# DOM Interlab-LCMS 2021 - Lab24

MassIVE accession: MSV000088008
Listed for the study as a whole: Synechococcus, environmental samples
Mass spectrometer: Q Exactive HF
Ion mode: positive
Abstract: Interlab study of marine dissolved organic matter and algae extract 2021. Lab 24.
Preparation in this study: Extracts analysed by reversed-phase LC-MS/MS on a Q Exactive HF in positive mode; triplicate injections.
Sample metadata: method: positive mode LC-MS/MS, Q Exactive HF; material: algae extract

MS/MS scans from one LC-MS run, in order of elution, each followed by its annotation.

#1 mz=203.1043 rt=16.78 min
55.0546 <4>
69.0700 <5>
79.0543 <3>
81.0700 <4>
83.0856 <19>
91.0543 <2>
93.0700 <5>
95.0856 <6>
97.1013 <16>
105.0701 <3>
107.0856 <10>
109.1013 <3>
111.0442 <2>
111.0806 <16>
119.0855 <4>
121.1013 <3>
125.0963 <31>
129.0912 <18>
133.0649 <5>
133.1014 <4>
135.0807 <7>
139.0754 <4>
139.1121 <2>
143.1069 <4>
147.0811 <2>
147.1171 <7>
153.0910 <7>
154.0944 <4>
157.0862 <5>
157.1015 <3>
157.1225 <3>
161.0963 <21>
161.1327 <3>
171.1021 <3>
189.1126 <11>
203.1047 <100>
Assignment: The ion is C11H16NaO2+. Another ion of the same compound would help confirm this.
Fragment ions: m/z 203.1047 precursor; m/z 161.0963 C11H13O+ (H3NaO lost); m/z 153.0910 C9H13O2+ (C2H3Na lost); m/z 147.0811 C10H11O+ (CH5NaO lost); m/z 143.1069 C8H15O2+ (C3HNa lost); m/z 139.1121 C9H15O+ (C2HNaO lost); m/z 139.0754 C8H11O2+ (C3H5Na lost); m/z 135.0807 C9H11O+ (C2H5NaO lost); m/z 133.1014 C10H13+ (CH3NaO2 lost); m/z 133.0649 C9H9O+ (C2H7NaO lost); m/z 129.0912 C7H13O2+ (C4H3Na lost); m/z 125.0963 C8H13O+ (C3H3NaO lost); m/z 119.0855 C9H11+ (C2H5NaO2 lost); m/z 111.0806 C7H11O+ (C4H5NaO lost); m/z 111.0442 C6H7O2+ (C5H9Na lost); m/z 109.1013 C8H13+ (C3H3NaO2 lost); m/z 107.0856 C8H11+ (C3H5NaO2 lost); m/z 105.0701 C8H9+ (C3H7NaO2 lost); m/z 97.1013 C7H13+; m/z 95.0856 C7H11+; m/z 93.0700 C7H9+; m/z 91.0543 C7H7+; m/z 83.0856 C6H11+; m/z 81.0700 C6H9+; m/z 79.0543 C6H7+; m/z 69.0700 C5H9+; m/z 55.0546 C4H7+

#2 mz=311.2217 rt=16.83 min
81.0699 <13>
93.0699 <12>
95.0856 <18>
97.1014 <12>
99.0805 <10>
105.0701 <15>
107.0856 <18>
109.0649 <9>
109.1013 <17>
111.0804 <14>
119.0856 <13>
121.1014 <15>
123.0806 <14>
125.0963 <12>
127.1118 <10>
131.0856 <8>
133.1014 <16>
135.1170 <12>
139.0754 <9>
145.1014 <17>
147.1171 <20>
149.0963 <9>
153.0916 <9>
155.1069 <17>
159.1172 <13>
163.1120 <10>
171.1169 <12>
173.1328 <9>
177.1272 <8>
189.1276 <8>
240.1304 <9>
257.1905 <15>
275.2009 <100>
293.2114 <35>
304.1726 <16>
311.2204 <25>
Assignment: The ion is C18H31O4+.
Fragment ions: m/z 311.2204 precursor; m/z 293.2114 C18H29O3+ (H2O lost); m/z 275.2009 C18H27O2+ (2 H2O lost); m/z 257.1905 C18H25O+ (3 H2O lost); m/z 177.1272 C12H17O+; m/z 171.1169 C13H15+; m/z 163.1120 C11H15O+; m/z 159.1172 C12H15+; m/z 155.1069 C9H15O2+; m/z 153.0916 C9H13O2+; m/z 149.0963 C10H13O+; m/z 147.1171 C11H15+; m/z 145.1014 C11H13+; m/z 139.0754 C8H11O2+; m/z 135.1170 C10H15+; m/z 133.1014 C10H13+; m/z 131.0856 C10H11+; m/z 127.1118 C8H15O+; m/z 125.0963 C8H13O+; m/z 123.0806 C8H11O+; m/z 119.0856 C9H11+; m/z 111.0804 C7H11O+; m/z 109.1013 C8H13+; m/z 109.0649 C7H9O+; m/z 107.0856 C8H11+; m/z 105.0701 C8H9+; m/z 99.0805 C6H11O+; m/z 97.1014 C7H13+; m/z 95.0856 C7H11+; m/z 93.0699 C7H9+; m/z 81.0699 C6H9+

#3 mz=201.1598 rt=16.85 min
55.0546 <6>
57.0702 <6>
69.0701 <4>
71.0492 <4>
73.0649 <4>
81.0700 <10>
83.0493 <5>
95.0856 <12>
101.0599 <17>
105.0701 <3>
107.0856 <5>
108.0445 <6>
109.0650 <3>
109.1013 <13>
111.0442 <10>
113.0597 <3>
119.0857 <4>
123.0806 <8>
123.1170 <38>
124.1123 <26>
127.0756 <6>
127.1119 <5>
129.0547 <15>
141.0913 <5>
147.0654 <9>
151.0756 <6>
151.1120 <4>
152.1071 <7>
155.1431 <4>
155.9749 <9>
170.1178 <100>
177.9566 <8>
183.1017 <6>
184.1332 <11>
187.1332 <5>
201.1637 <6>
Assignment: Ion C10H21N2O2+, likely [M+H]+ of C10H20N2O2; structure open.
Fragment ions: m/z 184.1332 C10H18NO2+ (NH3 lost); m/z 170.1178 C9H16NO2+ (CH5N lost); m/z 152.1071 C9H14NO+ (CH7NO lost); m/z 141.0913 C8H13O2+ (C2H8N2 lost); m/z 127.1119 C8H15O+ (C2H6N2O lost); m/z 127.0756 C7H11O2+ (C3H10N2 lost); m/z 124.1123 C8H14N+ (C2H7NO2 lost); m/z 123.1170 C9H15+ (CH6N2O2 lost); m/z 123.0806 C8H11O+ (C2H10N2O lost); m/z 119.0857 C9H11+ (CH10N2O2 lost); m/z 109.1013 C8H13+ (C2H8N2O2 lost); m/z 108.0445 C6H6NO+ (C4H15NO lost); m/z 107.0856 C8H11+ (C2H10N2O2 lost); m/z 101.0599 C5H9O2+; m/z 95.0856 C7H11+; m/z 83.0493 C5H7O+; m/z 81.0700 C6H9+; m/z 73.0649 C4H9O+; m/z 57.0702 C4H9+; m/z 55.0546 C4H7+

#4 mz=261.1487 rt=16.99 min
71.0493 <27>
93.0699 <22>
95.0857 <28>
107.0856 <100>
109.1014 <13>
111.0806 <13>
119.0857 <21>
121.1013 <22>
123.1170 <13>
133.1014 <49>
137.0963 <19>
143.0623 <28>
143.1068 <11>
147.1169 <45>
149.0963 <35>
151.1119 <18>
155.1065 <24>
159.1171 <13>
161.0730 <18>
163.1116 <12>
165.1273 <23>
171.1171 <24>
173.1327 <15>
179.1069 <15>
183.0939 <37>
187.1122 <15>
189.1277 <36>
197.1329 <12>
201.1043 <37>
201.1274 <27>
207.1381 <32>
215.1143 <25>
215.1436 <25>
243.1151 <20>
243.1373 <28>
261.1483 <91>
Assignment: The ion is C16H21O3+.
Fragment ions: m/z 261.1483 precursor; m/z 243.1373 C16H19O2+ (H2O lost); m/z 215.1436 C15H19O+ (CH2O2 lost); m/z 207.1381 C13H19O2+ (C3H2O lost); m/z 201.1274 C14H17O+ (C2H4O2 lost); m/z 197.1329 C15H17+ (CH2O2 + H2O lost); m/z 189.1277 C13H17O+ (C3H4O2 lost); m/z 187.1122 C13H15O+ (C3H6O2 lost); m/z 179.1069 C11H15O2+ (C5H6O lost); m/z 173.1327 C13H17+ (C3H4O3 lost); m/z 171.1171 C13H15+ (C3H6O3 lost); m/z 165.1273 C11H17O+ (C5H4O2 lost); m/z 163.1116 C11H15O+ (C5H6O2 lost); m/z 159.1171 C12H15+; m/z 155.1065 C9H15O2+; m/z 151.1119 C10H15O+; m/z 149.0963 C10H13O+; m/z 147.1169 C11H15+; m/z 143.1068 C8H15O2+; m/z 137.0963 C9H13O+; m/z 133.1014 C10H13+; m/z 123.1170 C9H15+; m/z 119.0857 C9H11+; m/z 111.0806 C7H11O+; m/z 109.1014 C8H13+; m/z 107.0856 C8H11+; m/z 95.0857 C7H11+; m/z 93.0699 C7H9+; m/z 71.0493 C4H7O+

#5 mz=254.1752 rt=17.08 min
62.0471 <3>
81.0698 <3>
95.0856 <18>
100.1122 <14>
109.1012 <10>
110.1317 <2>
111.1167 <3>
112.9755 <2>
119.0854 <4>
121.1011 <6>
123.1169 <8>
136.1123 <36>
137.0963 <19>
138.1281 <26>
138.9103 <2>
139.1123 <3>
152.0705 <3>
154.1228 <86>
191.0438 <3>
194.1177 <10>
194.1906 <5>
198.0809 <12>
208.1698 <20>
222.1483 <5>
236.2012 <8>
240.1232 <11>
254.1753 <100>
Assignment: The ion is C14H24NO3+.
Fragment ions: m/z 254.1753 precursor; m/z 222.1483 C13H20NO2+ (CH4O lost); m/z 208.1698 C13H22NO+ (CH2O2 lost); m/z 194.1177 C11H16NO2+ (C3H8O lost); m/z 154.1228 C9H16NO+; m/z 138.1281 C9H16N+; m/z 137.0963 C9H13O+; m/z 136.1123 C9H14N+; m/z 123.1169 C9H15+; m/z 119.0854 C9H11+; m/z 109.1012 C8H13+; m/z 100.1122 C6H14N+; m/z 95.0856 C7H11+

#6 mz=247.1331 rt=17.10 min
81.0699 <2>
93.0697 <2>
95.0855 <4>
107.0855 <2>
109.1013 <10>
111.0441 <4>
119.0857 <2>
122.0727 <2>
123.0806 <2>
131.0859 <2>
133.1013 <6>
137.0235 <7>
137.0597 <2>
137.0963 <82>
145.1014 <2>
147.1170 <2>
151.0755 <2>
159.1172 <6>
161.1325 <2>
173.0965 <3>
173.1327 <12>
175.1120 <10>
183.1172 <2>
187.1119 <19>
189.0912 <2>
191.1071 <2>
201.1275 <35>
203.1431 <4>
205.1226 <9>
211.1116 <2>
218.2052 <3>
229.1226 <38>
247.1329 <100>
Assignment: The ion is C15H19O3+.
Fragment ions: m/z 247.1329 precursor; m/z 229.1226 C15H17O2+ (H2O lost); m/z 205.1226 C13H17O2+ (C2H2O lost); m/z 203.1431 C14H19O+ (CO2 lost); m/z 201.1275 C14H17O+ (CH2O2 lost); m/z 187.1119 C13H15O+ (C2H4O2 lost); m/z 175.1120 C12H15O+ (C3H4O2 lost); m/z 173.1327 C13H17+ (C2H2O3 lost); m/z 159.1172 C12H15+ (C3H4O3 lost); m/z 137.0963 C9H13O+; m/z 137.0235 C7H5O3+; m/z 133.1013 C10H13+; m/z 111.0441 C6H7O2+; m/z 109.1013 C8H13+; m/z 95.0855 C7H11+

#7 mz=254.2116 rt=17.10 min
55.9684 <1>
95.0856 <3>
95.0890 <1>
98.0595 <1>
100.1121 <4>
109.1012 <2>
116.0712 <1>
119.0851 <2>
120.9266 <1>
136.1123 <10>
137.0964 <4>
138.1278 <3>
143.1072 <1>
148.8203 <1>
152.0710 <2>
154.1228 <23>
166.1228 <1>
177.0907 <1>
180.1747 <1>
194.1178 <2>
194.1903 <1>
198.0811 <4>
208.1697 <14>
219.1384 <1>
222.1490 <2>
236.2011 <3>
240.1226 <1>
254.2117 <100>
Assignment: The ion is C15H28NO2+.
Fragment ions: m/z 254.2117 precursor; m/z 236.2011 C15H26NO+ (H2O lost); m/z 208.1697 C13H22NO+ (C2H6O lost); m/z 194.1903 C13H24N+ (C2H4O2 lost); m/z 180.1747 C12H22N+ (C3H6O2 lost); m/z 166.1228 C10H16NO+ (C5H12O lost); m/z 154.1228 C9H16NO+; m/z 143.1072 C8H15O2+; m/z 138.1278 C9H16N+; m/z 137.0964 C9H13O+; m/z 136.1123 C9H14N+; m/z 119.0851 C9H11+; m/z 116.0712 C5H10NO2+; m/z 109.1012 C8H13+; m/z 100.1121 C6H14N+; m/z 95.0856 C7H11+

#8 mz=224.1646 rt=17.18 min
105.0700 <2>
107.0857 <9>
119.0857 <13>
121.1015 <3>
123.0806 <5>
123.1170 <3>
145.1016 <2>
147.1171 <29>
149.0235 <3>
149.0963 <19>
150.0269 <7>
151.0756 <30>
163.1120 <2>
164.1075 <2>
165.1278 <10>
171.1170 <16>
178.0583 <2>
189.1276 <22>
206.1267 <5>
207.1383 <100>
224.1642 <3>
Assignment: The ion is C13H22NO2+.
Fragment ions: m/z 224.1642 precursor; m/z 207.1383 C13H19O2+ (NH3 lost); m/z 189.1276 C13H17O+ (H2O + NH3 lost); m/z 171.1170 C13H15+ (2 H2O + NH3 lost); m/z 165.1278 C11H17O+ (C2H5NO lost); m/z 151.0756 C9H11O2+ (C4H11N lost); m/z 149.0963 C10H13O+ (C3H9NO lost); m/z 147.1171 C11H15+ (C2H7NO2 lost); m/z 123.0806 C8H11O+; m/z 119.0857 C9H11+; m/z 107.0857 C8H11+

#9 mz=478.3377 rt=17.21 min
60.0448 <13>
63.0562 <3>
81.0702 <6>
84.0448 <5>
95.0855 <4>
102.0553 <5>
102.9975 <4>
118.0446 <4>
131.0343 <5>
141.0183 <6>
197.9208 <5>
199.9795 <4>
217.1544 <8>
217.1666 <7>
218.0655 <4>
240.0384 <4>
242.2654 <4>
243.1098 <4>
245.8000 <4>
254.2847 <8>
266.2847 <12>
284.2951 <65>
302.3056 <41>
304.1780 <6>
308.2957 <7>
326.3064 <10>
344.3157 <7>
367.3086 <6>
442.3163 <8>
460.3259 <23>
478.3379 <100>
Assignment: Ion C24H48NO8+, likely [M+H]+ of C24H47NO8; structure open.
Fragment ions: m/z 478.3379 precursor; m/z 442.3163 C24H44NO6+ (2 H2O lost); m/z 344.3157 C20H42NO3+; m/z 326.3064 C20H40NO2+; m/z 308.2957 C20H38NO+; m/z 302.3056 C18H40NO2+; m/z 284.2951 C18H38NO+; m/z 266.2847 C18H36N+; m/z 254.2847 C17H36N+; m/z 218.0655 C8H12NO6+; m/z 141.0183 C6H5O4+; m/z 131.0343 C5H7O4+; m/z 102.0553 C4H8NO2+; m/z 95.0855 C7H11+; m/z 84.0448 C4H6NO+; m/z 81.0702 C6H9+; m/z 60.0448 C2H6NO+

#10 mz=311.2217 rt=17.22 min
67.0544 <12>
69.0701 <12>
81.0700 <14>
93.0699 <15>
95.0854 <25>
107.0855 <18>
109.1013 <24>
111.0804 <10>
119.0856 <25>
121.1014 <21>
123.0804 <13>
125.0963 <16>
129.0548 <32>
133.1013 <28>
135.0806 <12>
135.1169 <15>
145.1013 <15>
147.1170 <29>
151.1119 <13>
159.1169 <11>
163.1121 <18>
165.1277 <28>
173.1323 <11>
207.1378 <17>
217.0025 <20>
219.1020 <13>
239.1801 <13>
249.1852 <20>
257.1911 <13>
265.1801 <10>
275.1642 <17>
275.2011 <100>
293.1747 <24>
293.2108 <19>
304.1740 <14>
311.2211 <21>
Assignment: The ion is C18H31O4+.
Fragment ions: m/z 311.2211 precursor; m/z 293.2108 C18H29O3+ (H2O lost); m/z 275.2011 C18H27O2+ (2 H2O lost); m/z 265.1801 C16H25O3+ (C2H6O lost); m/z 257.1911 C18H25O+ (3 H2O lost); m/z 249.1852 C16H25O2+ (C2H6O2 lost); m/z 239.1801 C18H23+ (H8O4 lost); m/z 207.1378 C13H19O2+; m/z 165.1277 C11H17O+; m/z 163.1121 C11H15O+; m/z 159.1169 C12H15+; m/z 151.1119 C10H15O+; m/z 147.1170 C11H15+; m/z 145.1013 C11H13+; m/z 135.1169 C10H15+; m/z 135.0806 C9H11O+; m/z 133.1013 C10H13+; m/z 129.0548 C6H9O3+; m/z 125.0963 C8H13O+; m/z 123.0804 C8H11O+; m/z 119.0856 C9H11+; m/z 111.0804 C7H11O+; m/z 109.1013 C8H13+; m/z 107.0855 C8H11+; m/z 95.0854 C7H11+; m/z 93.0699 C7H9+; m/z 81.0700 C6H9+; m/z 69.0701 C5H9+; m/z 67.0544 C5H7+

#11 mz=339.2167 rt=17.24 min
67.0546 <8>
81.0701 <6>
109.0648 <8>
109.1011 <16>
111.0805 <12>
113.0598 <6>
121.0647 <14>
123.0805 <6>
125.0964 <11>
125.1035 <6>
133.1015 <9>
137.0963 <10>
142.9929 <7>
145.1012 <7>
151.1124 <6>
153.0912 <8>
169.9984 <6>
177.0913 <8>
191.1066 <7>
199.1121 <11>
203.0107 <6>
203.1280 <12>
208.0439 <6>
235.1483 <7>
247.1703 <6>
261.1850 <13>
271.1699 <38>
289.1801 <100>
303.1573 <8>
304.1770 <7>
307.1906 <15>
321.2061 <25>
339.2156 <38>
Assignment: The ion is C19H31O5+.
Fragment ions: m/z 339.2156 precursor; m/z 321.2061 C19H29O4+ (H2O lost); m/z 307.1906 C18H27O4+ (CH4O lost); m/z 289.1801 C18H25O3+ (CH6O2 lost); m/z 271.1699 C18H23O2+ (CH8O3 lost); m/z 261.1850 C17H25O2+ (C2H6O3 lost); m/z 247.1703 C16H23O2+ (C3H8O3 lost); m/z 235.1483 C18H19+; m/z 203.1280 C10H19O4+; m/z 191.1066 C12H15O2+; m/z 177.0913 C11H13O2+; m/z 153.0912 C9H13O2+; m/z 151.1124 C10H15O+; m/z 145.1012 C11H13+; m/z 137.0963 C9H13O+; m/z 133.1015 C10H13+; m/z 125.0964 C8H13O+; m/z 123.0805 C8H11O+; m/z 121.0647 C8H9O+; m/z 113.0598 C6H9O2+; m/z 111.0805 C7H11O+; m/z 109.1011 C8H13+; m/z 109.0648 C7H9O+; m/z 81.0701 C6H9+; m/z 67.0546 C5H7+

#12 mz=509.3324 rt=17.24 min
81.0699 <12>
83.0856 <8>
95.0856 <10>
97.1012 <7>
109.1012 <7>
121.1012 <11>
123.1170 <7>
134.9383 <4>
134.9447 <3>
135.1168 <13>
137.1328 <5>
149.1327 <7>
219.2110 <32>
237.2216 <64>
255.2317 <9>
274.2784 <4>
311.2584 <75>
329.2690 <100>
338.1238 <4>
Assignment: Ion C25H49O10+, likely [M+H]+ of C25H48O10; structure open.
Fragment ions: m/z 329.2690 C19H37O4+; m/z 311.2584 C19H35O3+; m/z 255.2317 C16H31O2+; m/z 237.2216 C16H29O+; m/z 219.2110 C16H27+; m/z 149.1327 C11H17+; m/z 137.1328 C10H17+; m/z 135.1168 C10H15+; m/z 123.1170 C9H15+; m/z 109.1012 C8H13+; m/z 97.1012 C7H13+; m/z 95.0856 C7H11+; m/z 83.0856 C6H11+; m/z 81.0699 C6H9+

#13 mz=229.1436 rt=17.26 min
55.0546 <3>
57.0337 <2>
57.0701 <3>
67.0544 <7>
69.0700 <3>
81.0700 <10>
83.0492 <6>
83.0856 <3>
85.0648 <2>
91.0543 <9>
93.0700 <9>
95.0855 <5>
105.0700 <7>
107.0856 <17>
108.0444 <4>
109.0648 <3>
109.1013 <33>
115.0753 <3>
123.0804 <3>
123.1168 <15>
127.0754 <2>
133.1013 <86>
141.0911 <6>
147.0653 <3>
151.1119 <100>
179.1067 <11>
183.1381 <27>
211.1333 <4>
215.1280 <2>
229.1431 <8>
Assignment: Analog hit: 10-Methoxy-10-oxodecanoic acid | COC(=O)CCCCCCCCC(=O)O | [M+H]+ | delta +12.0000 | +C. So [M+H]+ of C12H20O4. Treat the relationship as a lead only.
Fragment ions: m/z 229.1431 precursor; m/z 215.1280 C11H19O4+ (CH2 lost); m/z 183.1381 C11H19O2+ (CH2O2 lost); m/z 179.1067 C11H15O2+ (CH6O2 lost); m/z 151.1119 C10H15O+ (C2H6O3 lost); m/z 133.1013 C10H13+ (C2H8O4 lost); m/z 127.0754 C7H11O2+; m/z 123.1168 C9H15+; m/z 115.0753 C6H11O2+; m/z 109.1013 C8H13+; m/z 109.0648 C7H9O+; m/z 107.0856 C8H11+; m/z 105.0700 C8H9+; m/z 95.0855 C7H11+; m/z 93.0700 C7H9+; m/z 91.0543 C7H7+; m/z 85.0648 C5H9O+; m/z 83.0856 C6H11+; m/z 83.0492 C5H7O+; m/z 81.0700 C6H9+; m/z 69.0700 C5H9+; m/z 67.0544 C5H7+; m/z 57.0701 C4H9+; m/z 57.0337 C3H5O+; m/z 55.0546 C4H7+

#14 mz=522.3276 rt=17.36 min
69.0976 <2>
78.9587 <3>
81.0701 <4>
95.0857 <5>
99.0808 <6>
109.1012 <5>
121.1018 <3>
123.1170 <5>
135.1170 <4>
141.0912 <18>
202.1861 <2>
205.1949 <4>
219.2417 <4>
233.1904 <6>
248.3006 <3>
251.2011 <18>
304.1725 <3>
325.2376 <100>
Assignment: Ion C25H48NO10+, likely [M+NH4]+ of C25H44O10; structure open.
Fragment ions: m/z 325.2376 C19H33O4+; m/z 251.2011 C16H27O2+; m/z 233.1904 C16H25O+; m/z 141.0912 C8H13O2+; m/z 135.1170 C10H15+; m/z 123.1170 C9H15+; m/z 109.1012 C8H13+; m/z 99.0808 C6H11O+; m/z 95.0857 C7H11+; m/z 81.0701 C6H9+

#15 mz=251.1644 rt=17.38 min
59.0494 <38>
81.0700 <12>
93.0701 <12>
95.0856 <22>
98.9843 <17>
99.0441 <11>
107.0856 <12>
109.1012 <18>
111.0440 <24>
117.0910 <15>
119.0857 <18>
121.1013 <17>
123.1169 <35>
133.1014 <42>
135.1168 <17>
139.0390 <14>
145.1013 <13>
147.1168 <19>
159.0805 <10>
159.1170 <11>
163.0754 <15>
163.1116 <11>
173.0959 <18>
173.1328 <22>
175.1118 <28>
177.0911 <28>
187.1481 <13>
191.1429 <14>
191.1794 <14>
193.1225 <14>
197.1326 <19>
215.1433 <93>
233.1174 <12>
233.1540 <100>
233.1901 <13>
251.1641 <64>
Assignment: Ion C15H23O3+, likely [M+H]+ of C15H22O3; structure open.
Fragment ions: m/z 251.1641 precursor; m/z 233.1540 C15H21O2+ (H2O lost); m/z 215.1433 C15H19O+ (2 H2O lost); m/z 197.1326 C15H17+ (3 H2O lost); m/z 193.1225 C12H17O2+ (C3H6O lost); m/z 191.1429 C13H19O+ (C2H4O2 lost); m/z 187.1481 C14H19+ (CH2O2 + H2O lost); m/z 177.0911 C11H13O2+ (C4H10O lost); m/z 175.1118 C12H15O+ (C3H8O2 lost); m/z 173.1328 C13H17+ (C2H6O3 lost); m/z 173.0959 C12H13O+ (C3H10O2 lost); m/z 163.1116 C11H15O+ (C4H8O2 lost); m/z 163.0754 C10H11O2+ (C5H12O lost); m/z 159.1170 C12H15+ (C3H8O3 lost); m/z 147.1168 C11H15+; m/z 145.1013 C11H13+; m/z 139.0390 C7H7O3+; m/z 135.1168 C10H15+; m/z 133.1014 C10H13+; m/z 123.1169 C9H15+; m/z 119.0857 C9H11+; m/z 117.0910 C6H13O2+; m/z 111.0440 C6H7O2+; m/z 109.1012 C8H13+; m/z 107.0856 C8H11+; m/z 99.0441 C5H7O2+; m/z 95.0856 C7H11+; m/z 93.0701 C7H9+; m/z 81.0700 C6H9+; m/z 59.0494 C3H7O+

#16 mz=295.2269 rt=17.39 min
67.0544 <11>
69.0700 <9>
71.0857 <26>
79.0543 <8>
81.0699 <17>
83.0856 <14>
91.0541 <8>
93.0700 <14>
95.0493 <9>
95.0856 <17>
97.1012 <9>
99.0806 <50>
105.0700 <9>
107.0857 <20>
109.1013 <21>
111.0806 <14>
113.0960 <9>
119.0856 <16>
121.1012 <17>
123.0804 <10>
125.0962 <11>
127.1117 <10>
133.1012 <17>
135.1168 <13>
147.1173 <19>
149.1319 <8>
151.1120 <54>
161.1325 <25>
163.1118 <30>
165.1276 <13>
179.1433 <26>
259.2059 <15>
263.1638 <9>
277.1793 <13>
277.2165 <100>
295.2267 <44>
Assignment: The ion is C18H31O3+.
Fragment ions: m/z 295.2267 precursor; m/z 277.2165 C18H29O2+ (H2O lost); m/z 259.2059 C18H27O+ (2 H2O lost); m/z 179.1433 C12H19O+; m/z 165.1276 C11H17O+; m/z 163.1118 C11H15O+; m/z 161.1325 C12H17+; m/z 151.1120 C10H15O+; m/z 149.1319 C11H17+; m/z 147.1173 C11H15+; m/z 135.1168 C10H15+; m/z 133.1012 C10H13+; m/z 127.1117 C8H15O+; m/z 125.0962 C8H13O+; m/z 123.0804 C8H11O+; m/z 119.0856 C9H11+; m/z 113.0960 C7H13O+; m/z 111.0806 C7H11O+; m/z 109.1013 C8H13+; m/z 107.0857 C8H11+; m/z 105.0700 C8H9+; m/z 99.0806 C6H11O+; m/z 97.1012 C7H13+; m/z 95.0856 C7H11+; m/z 95.0493 C6H7O+; m/z 93.0700 C7H9+; m/z 91.0541 C7H7+; m/z 83.0856 C6H11+; m/z 81.0699 C6H9+; m/z 79.0543 C6H7+; m/z 71.0857 C5H11+; m/z 69.0700 C5H9+; m/z 67.0544 C5H7+

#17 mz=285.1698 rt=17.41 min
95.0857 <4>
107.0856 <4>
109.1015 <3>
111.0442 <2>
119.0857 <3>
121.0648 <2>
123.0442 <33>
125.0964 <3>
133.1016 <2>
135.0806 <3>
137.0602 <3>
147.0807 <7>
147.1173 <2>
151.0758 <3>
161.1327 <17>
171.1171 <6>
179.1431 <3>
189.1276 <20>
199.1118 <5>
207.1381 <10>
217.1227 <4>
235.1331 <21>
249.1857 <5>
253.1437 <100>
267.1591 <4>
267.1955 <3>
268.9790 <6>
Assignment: The ion is C15H25O5+.
Fragment ions: m/z 267.1591 C15H23O4+ (H2O lost); m/z 253.1437 C14H21O4+ (CH4O lost); m/z 235.1331 C14H19O3+ (CH6O2 lost); m/z 207.1381 C13H19O2+ (C2H6O3 lost); m/z 199.1118 C14H15O+ (CH10O4 lost); m/z 189.1276 C13H17O+ (C2H8O4 lost); m/z 171.1171 C13H15+; m/z 161.1327 C12H17+; m/z 147.0807 C10H11O+; m/z 123.0442 C7H7O2+; m/z 107.0856 C8H11+

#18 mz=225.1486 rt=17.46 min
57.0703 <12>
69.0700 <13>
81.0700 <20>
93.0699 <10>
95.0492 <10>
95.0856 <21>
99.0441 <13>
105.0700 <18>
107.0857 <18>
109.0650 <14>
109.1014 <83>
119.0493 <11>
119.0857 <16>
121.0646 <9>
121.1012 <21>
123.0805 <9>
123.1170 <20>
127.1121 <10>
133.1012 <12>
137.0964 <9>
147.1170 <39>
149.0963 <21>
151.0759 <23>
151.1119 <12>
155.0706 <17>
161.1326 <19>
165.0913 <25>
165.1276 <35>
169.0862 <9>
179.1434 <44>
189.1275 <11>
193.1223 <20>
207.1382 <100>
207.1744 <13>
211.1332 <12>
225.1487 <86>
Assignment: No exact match. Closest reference: 2-(6-hydroxy-6-methyloctyl)-2H-furan-5-one, CCC(C)(O)CCCCCC1C=CC(=O)O1 ([M+H-H2O]+ 209.1536), shifted by +15.9949 (+O). That gives C13H21O3+. Treat the relationship as a lead only.
Fragment ions: m/z 225.1487 precursor; m/z 207.1382 C13H19O2+ (H2O lost); m/z 189.1275 C13H17O+ (2 H2O lost); m/z 179.1434 C12H19O+ (CH2O2 lost); m/z 169.0862 C9H13O3+ (C4H8 lost); m/z 165.1276 C11H17O+ (C2H4O2 lost); m/z 165.0913 C10H13O2+ (C3H8O lost); m/z 155.0706 C8H11O3+ (C5H10 lost); m/z 151.1119 C10H15O+ (C3H6O2 lost); m/z 151.0759 C9H11O2+ (C4H10O lost); m/z 149.0963 C10H13O+ (C3H8O2 lost); m/z 147.1170 C11H15+ (C2H6O3 lost); m/z 137.0964 C9H13O+ (C4H8O2 lost); m/z 133.1012 C10H13+ (C3H8O3 lost); m/z 127.1121 C8H15O+ (C5H6O2 lost); m/z 123.1170 C9H15+; m/z 123.0805 C8H11O+; m/z 121.0646 C8H9O+; m/z 119.0857 C9H11+; m/z 109.1014 C8H13+; m/z 109.0650 C7H9O+; m/z 107.0857 C8H11+; m/z 105.0700 C8H9+; m/z 99.0441 C5H7O2+; m/z 95.0856 C7H11+; m/z 95.0492 C6H7O+; m/z 93.0699 C7H9+; m/z 81.0700 C6H9+; m/z 69.0700 C5H9+; m/z 57.0703 C4H9+
